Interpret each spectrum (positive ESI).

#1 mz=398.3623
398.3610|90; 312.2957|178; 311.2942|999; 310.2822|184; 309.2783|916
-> The ion is C24H48NO3+. Estimated probability 0.91. Retention time: 409 s.
Annotated peaks: m/z 309.2783 C20H37O2+; m/z 311.2942 C20H39O2+; m/z 398.3610 C24H48NO3+ (precursor)
Possible structures for C24H48NO3 [M]+ (probability): CCCCCCCCC=CCCCCCCCC(=O)OCC[N+](C)(C)CCO, p=0.39; not listed, p=0.61

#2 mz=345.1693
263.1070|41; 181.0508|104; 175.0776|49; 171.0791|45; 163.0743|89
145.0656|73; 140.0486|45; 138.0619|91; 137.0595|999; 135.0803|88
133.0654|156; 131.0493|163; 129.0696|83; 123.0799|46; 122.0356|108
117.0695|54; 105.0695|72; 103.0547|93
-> The ion is C20H25O5+. Estimated probability 1.00. Retention time: 178 s.
Annotated peaks: m/z 103.0547 C8H7+; m/z 105.0695 C8H9+; m/z 117.0695 C9H9+; m/z 122.0356 C7H6O2+•; m/z 123.0799 C8H11O+; m/z 129.0696 C10H9+; m/z 131.0493 C9H7O+; m/z 133.0654 C9H9O+; m/z 135.0803 C9H11O+; m/z 137.0595 C8H9O2+; m/z 145.0656 C10H9O+; m/z 181.0508 C9H9O4+; m/z 263.1070 C18H15O2+

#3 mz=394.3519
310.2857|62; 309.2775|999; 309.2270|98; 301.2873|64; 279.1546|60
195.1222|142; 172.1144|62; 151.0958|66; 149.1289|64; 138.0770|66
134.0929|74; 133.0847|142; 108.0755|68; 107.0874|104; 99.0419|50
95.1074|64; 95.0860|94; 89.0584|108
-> No confident match or formula. Retention time: 405 s.

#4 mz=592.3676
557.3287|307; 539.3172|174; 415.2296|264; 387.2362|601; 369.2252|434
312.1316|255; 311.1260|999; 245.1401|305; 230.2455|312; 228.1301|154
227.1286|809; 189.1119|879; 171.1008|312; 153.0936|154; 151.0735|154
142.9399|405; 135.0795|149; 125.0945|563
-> The ion is C29H54NO11+. Class: Glycerolipids. Estimated probability 0.96. Retention time: 310 s.
Annotated peaks: m/z 135.0795 C9H11O+; m/z 171.1008 C9H15O3+; m/z 189.1119 C9H17O4+; m/z 227.1286 C12H19O4+; m/z 245.1401 C15H19NO2+•; m/z 311.1260 C19H19O4+; m/z 369.2252 C20H33O6+; m/z 387.2362 C20H35O7+; m/z 557.3287 C29H49O10+

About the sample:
Sample origin: Homo sapiens
MS platform: maXis
Study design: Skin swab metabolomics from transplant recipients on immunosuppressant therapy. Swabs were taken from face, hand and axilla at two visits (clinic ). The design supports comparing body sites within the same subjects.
Time: clinic visit
Extract: methanol 100%
Treatment: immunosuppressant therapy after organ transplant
Material: hand skin swab
Method: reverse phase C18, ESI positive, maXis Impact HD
Clinical group: transplant recipients, chronic illness
Side: Left
Study: ImmunosuppressantStudy Skin mzXML PUBLIC
